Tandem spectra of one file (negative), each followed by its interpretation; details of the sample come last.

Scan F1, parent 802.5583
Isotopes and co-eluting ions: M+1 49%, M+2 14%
125.0963:42 [C8H13O-], 143.8539:37, 196.0820:39, 253.2158:450 [C16H29O2-], 255.2315:175 [C16H31O2-], 279.2314:208 [C18H31O2-], 281.2470:573 [C18H33O2-], 411.5070:50, 416.7092:48, 524.2028:49, 591.1765:57, 742.5367:1000 [C41H77NO8P-], 802.5576:78 [C43H81NO10P- precursor]
What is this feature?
Fragments are those of a phosphatidylcholine. Mass fits PC 34:2, C42H80NO8P, as [M+HCOO]-. RT = 398 s CE 35.

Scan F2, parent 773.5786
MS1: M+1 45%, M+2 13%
168.0419:165 [C4H11NO4P-], 595.3827:58, 713.5572:1000 [C40H78N2O6P-], 727.4802:43
Best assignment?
Level 3: SM 36:2;O2 | C41H81N2O6P | [M+HCOO]-. RT = 399 s CE 35.

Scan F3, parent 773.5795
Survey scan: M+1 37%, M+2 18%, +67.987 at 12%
168.0419:169 [C4H11NO4P-], 462.2846:33, 463.2868:61, 595.3831:131, 713.5573:1000 [C40H78N2O6P-], 727.4810:93
What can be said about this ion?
Lipid: SM 36:2;O2 (C41H81N2O6P, [M+HCOO]-). RT = 402 s CE 35.

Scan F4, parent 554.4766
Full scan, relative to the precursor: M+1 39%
209.1900:60 [C14H25O-], 237.2211:88 [C16H29O-], 252.2318:118 [C16H30NO-], 280.2630:127 [C18H34NO-], 460.4518:43 [C31H58NO-], 478.4609:57 [C31H60NO2-], 508.4716:1000 [C32H62NO3-]
What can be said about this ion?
Ion formula C33H64NO5-; adduct and structure open. Class: Sphingolipids. Confidence 1.00. RT = 404 s CE 35.

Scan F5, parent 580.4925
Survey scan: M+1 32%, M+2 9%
235.2049:61 [C16H27O-], 237.2213:74 [C16H29O-], 254.2474:36, 261.2211:31, 280.2632:254 [C18H34NO-], 504.4766:41 [C33H62NO2-], 534.4875:1000 [C34H64NO3-]
Best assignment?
Ion formula C35H66NO5-; adduct and structure open. Confidence 1.00. RT = 410 s CE 35.

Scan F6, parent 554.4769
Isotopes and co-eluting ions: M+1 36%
209.1900:35, 237.2208:69 [C16H29O-], 252.2317:80 [C16H30NO-], 280.2630:141 [C18H34NO-], 460.4509:55 [C31H58NO-], 476.4442:57 [C31H58NO2-], 478.4603:44 [C31H60NO2-], 508.4716:1000 [C32H62NO3-]
Which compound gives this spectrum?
Ion formula C33H64NO5-; adduct and structure open. Class: Sphingolipids. Confidence 1.00. RT = 410 s CE 35.

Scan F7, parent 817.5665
112.9848:1000 [C2H2NaO4-], 161.0962:99 [C11H13O-], 168.0421:89, 179.1065:302 [C11H15O2-], 197.1169:637, 225.1116:169, 237.2206:111, 241.1066:133, 243.1228:63, 253.2153:104, 255.2312:792 [C16H31O2-], 279.2314:87, 281.2468:835, 553.3719:402, 579.3882:254, 581.4028:100, 689.5567:496, 771.5759:62
What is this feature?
Ion formula C41H83N2NaO10P-; adduct and structure open. Another ion of the same compound would help confirm this. Confidence 0.96. RT = 411 s CE 35.

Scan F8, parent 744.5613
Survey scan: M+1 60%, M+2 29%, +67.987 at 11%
101.0239:31, 280.2626:91 [C18H34NO-], 536.5024:249 [C34H66NO3-], 698.5548:1000 [C40H76NO8-]
Identity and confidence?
Ion formula C41H78NO10-; adduct and structure open. Class: Sphingolipids. Confidence 0.99. RT = 412 s CE 35.

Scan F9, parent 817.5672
112.9848:672 [C2H2NaO4-], 112.9885:128, 125.0965:109 [C8H13O-], 172.9858:128, 179.1066:334 [C11H15O2-], 197.1171:449, 225.1120:304, 251.1261:121, 255.2312:464 [C16H31O2-], 281.2471:1000, 284.8830:115, 451.0909:139, 486.5700:148, 553.3721:368, 579.3832:248, 581.4020:219, 642.5171:143, 689.5572:571
What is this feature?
Ion formula C41H83N2NaO10P-; adduct and structure open. Another ion of the same compound would help confirm this. Confidence 0.97. RT = 414 s CE 35.

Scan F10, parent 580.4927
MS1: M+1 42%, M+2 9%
235.2054:71 [C16H27O-], 237.2211:68 [C16H29O-], 254.2474:57 [C16H32NO-], 261.2209:35, 280.2630:184 [C18H34NO-], 296.2581:32, 486.4659:33, 502.4600:31, 504.4767:47 [C33H62NO2-], 534.4871:1000 [C34H64NO3-]
Annotation?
Ion formula C35H66NO5-; adduct and structure open. Class: Fatty Acyls. Confidence 1.00. RT = 416 s CE 35.

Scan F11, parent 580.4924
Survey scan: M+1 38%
93.0890:37, 235.2051:52 [C16H27O-], 237.2208:79 [C16H29O-], 255.2312:32, 278.2479:35, 280.2633:215 [C18H34NO-], 323.0577:38, 498.1296:34, 504.4744:70 [C33H62NO2-], 534.4875:1000 [C34H64NO3-]
Which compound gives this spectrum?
Ion formula C35H66NO5-; adduct and structure open. Confidence 1.00. RT = 419 s CE 35.

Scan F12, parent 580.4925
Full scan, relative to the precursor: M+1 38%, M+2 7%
79.0547:47 [C6H7-], 90.0353:52 [C6H4N-], 164.1843:49, 237.2208:73 [C16H29O-], 280.2633:219 [C18H34NO-], 353.1438:52, 453.9858:49, 474.0246:59, 486.7483:59, 504.4770:91 [C33H62NO2-], 534.4877:1000 [C34H64NO3-]
Identity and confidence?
Ion formula C35H66NO5-; adduct and structure open. Class: Fatty Acyls. Confidence 1.00. RT = 422 s CE 35.

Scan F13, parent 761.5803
99.0082:66 [C4H3O3-], 129.0668:33, 153.1733:47, 168.0420:125 [C4H11NO4P-], 225.9863:46, 255.2313:82 [C16H31O2-], 281.2468:113 [C18H33O2-], 303.9632:47, 323.2187:168, 349.2344:202, 368.2980:50 [C25H38NO-], 393.8820:58, 512.1763:59, 559.6830:55, 583.2943:65, 603.5894:53, 701.5579:1000 [C39H78N2O6P-], 761.5911:61
Best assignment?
Lipid SM 35:1;O2 (C40H81N2O6P, [M+HCOO]-); chains and positions are not fixed. Confidence 0.92. RT = 426 s CE 35.

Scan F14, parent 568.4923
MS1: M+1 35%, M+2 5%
223.2053:59 [C15H27O-], 237.2212:59 [C16H29O-], 249.2210:48 [C17H29O-], 254.2478:44 [C16H32NO-], 255.2322:46 [C16H31O2-], 280.2630:263 [C18H34NO-], 490.4613:35, 492.4775:60 [C32H62NO2-], 522.4871:1000 [C33H64NO3-]
What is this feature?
Ion formula C34H66NO5-; adduct and structure open. Class: Sphingolipids. Confidence 1.00. RT = 434 s CE 35.

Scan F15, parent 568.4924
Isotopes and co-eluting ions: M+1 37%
223.2057:44 [C15H27O-], 225.1537:30, 237.2209:69 [C16H29O-], 237.2570:31, 254.2477:56 [C16H32NO-], 280.2633:192 [C18H34NO-], 474.4649:47 [C32H60NO-], 479.5738:34, 492.4761:35, 522.4874:1000 [C33H64NO3-]
Which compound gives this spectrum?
Ion formula C34H66NO5-; adduct and structure open. Class: Sphingolipids. Confidence 1.00. RT = 440 s CE 35.

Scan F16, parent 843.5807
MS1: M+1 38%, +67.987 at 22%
112.9849:1000 [C2H2NaO4-], 114.8612:51, 129.8297:50, 135.9080:55, 135.9777:52, 176.1290:61 [C8H18NO3-], 281.2468:133, 583.9604:72, 715.5737:665, 775.5300:125
Annotation?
Ion formula C43H85N2NaO10P-; adduct and structure open. Another ion of the same compound would help confirm this. Confidence 0.96. RT = 445 s CE 35.

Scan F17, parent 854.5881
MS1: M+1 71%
109.8594:43, 114.8750:43, 234.8672:70, 283.2626:365 [C18H35O2-], 295.0147:75, 297.3488:87 [C21H45-], 303.2312:429 [C20H31O2-], 376.1208:75, 405.9604:73, 457.1685:84, 723.3161:73, 794.5673:1000 [C45H81NO8P-], 817.0771:79
Annotation?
Level 3: PC 18:0_20:4 | C46H84NO8P | [M+HCOO]-. RT = 447 s CE 35.

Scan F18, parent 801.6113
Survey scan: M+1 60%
102.1235:32, 141.0939:44, 168.0420:121 [C4H11NO4P-], 169.9549:46, 251.3072:53, 281.2468:56 [C18H33O2-], 287.2865:54, 312.0132:62, 402.9667:65, 411.3582:58, 434.3839:60 [C24H52NO5-], 487.3116:60 [C21H48N2O8P-], 520.1439:65, 670.8370:75, 741.5882:1000 [C42H82N2O6P-]
What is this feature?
Level 3: SM 38:2;O2 | C43H85N2O6P | [M+HCOO]-. RT = 448 s CE 35.

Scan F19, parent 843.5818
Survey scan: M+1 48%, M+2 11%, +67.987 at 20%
112.9849:1000 [C2H2NaO4-], 115.1046:47, 120.9638:49, 152.9333:57, 168.0420:118, 222.2708:75, 244.8671:59, 270.2452:61 [C16H32NO2-], 279.3171:65, 281.2476:191, 323.0114:73, 335.3786:67, 346.8677:70, 415.1756:68, 715.5736:675, 775.5283:115, 775.5996:83
Identity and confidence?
Ion formula C43H85N2NaO10P-; adduct and structure open. Another ion of the same compound would help confirm this. Confidence 0.96. RT = 451 s CE 35.

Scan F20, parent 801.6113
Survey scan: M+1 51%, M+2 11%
168.0419:141 [C4H11NO4P-], 741.5883:1000 [C42H82N2O6P-]
Which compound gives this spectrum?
Level 3: SM 38:2;O2 | C43H85N2O6P | [M+HCOO]-. Sum composition; the individual chains are not resolved. RT = 451 s CE 35.

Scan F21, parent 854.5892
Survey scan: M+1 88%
105.8520:52, 118.8467:60, 126.8828:58, 133.0734:59, 190.9404:70, 217.0886:68, 230.8292:86, 241.9855:79 [C8H5NO6P-], 283.2622:241 [C18H35O2-], 303.2313:521 [C20H31O2-], 313.1192:76, 340.2932:82, 478.2990:92, 506.2512:104 [C23H41NO9P-], 583.7538:86, 680.1860:99, 681.3393:84, 794.5670:1000 [C45H81NO8P-]
Best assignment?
Level 3: PC 18:0_20:4 | C46H84NO8P | [M+HCOO]-. RT = 454 s CE 35.

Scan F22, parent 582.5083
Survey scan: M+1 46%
115.0022:33, 237.2216:70 [C16H29O-], 242.1323:36, 263.2362:37, 280.2634:220 [C18H34NO-], 414.3285:38, 435.4322:37, 506.4922:62 [C33H64NO2-], 536.5032:1000 [C34H66NO3-], 536.5496:37
Which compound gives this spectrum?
Ion formula C35H68NO5-; adduct and structure open. Confidence 1.00. RT = 457 s CE 35.

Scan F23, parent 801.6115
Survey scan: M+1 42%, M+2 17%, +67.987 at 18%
113.0236:76 [C5H5O3-], 168.0421:149 [C4H11NO4P-], 281.2468:78 [C18H33O2-], 349.2341:39, 733.5614:75 [C43H78N2O5P-], 741.5886:1000 [C42H82N2O6P-]
Best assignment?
Lipid: SM 38:2;O2 (C43H85N2O6P, [M+HCOO]-). Sum composition; the individual chains are not resolved. RT = 459 s CE 35.

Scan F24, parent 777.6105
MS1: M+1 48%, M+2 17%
168.0419:134 [C4H11NO4P-], 717.5884:1000 [C40H82N2O6P-]
What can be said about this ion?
sphingomyelin; SM 36:0;O2; C41H85N2O6P; [M+HCOO]-. Sum composition; the individual chains are not resolved. RT = 463 s CE 35.

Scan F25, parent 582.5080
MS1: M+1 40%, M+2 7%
237.2211:114 [C16H29O-], 254.2476:30, 263.2367:35, 280.2630:239 [C18H34NO-], 488.4822:43 [C33H62NO-], 504.4761:34, 506.4922:45 [C33H64NO2-], 536.5028:1000 [C34H66NO3-]
What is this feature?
Ion formula C35H68NO5-; adduct and structure open. Class: Sphingolipids. Confidence 1.00. RT = 467 s CE 35.

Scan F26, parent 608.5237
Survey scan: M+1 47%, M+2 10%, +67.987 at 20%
235.2054:55 [C16H27O-], 282.2783:41 [C18H36NO-], 306.2784:59 [C20H36NO-], 308.2944:186 [C20H38NO-], 324.2895:30, 532.5084:38, 562.2325:31, 562.5183:1000 [C36H68NO3-]
Identity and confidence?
Ion formula C37H70NO5-; adduct and structure open. Confidence 1.00. RT = 468 s CE 35.

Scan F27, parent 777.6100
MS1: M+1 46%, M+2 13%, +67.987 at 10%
168.0419:135 [C4H11NO4P-], 717.5883:1000 [C40H82N2O6P-]
Identity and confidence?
Lipid SM 36:0;O2 (C41H85N2O6P, [M+HCOO]-); chains and positions are not fixed. Confidence 0.91. RT = 470 s CE 35.

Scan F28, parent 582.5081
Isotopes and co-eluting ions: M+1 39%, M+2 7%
174.9551:107, 237.2211:136 [C16H29O-], 242.9418:46, 244.7639:31, 254.2476:49 [C16H32NO-], 263.2359:61 [C18H31O-], 280.2630:304 [C18H34NO-], 296.2575:33, 506.4920:55 [C33H64NO2-], 536.5027:1000 [C34H66NO3-]
Annotation?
Ion formula C35H68NO5-; adduct and structure open. Confidence 1.00. RT = 472 s CE 35.

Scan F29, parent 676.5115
112.9849:1000 [C2H2NaO4-], 188.7996:190, 221.9939:196, 245.1924:193 [C17H25O-], 288.9543:205, 348.0097:173, 359.6906:186, 488.3610:189 [C26H50NO7-], 536.2134:199, 630.3040:181
Annotation?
Ion formula C38H71NNaO7-; adduct and structure open. Another ion of the same compound would help confirm this. Confidence 0.95. RT = 472 s CE 35.

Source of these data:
Sample origin: Homo sapiens
Instrument: Obitrap ID-X Tribrid
Material: tibial bone
Clinical group: deceased body donor
Decomposition stage: Fresh
Method: HILIC, negative ESI, metabolomics
Time: 2-10 days (fresh, pre-placement)
Dataset: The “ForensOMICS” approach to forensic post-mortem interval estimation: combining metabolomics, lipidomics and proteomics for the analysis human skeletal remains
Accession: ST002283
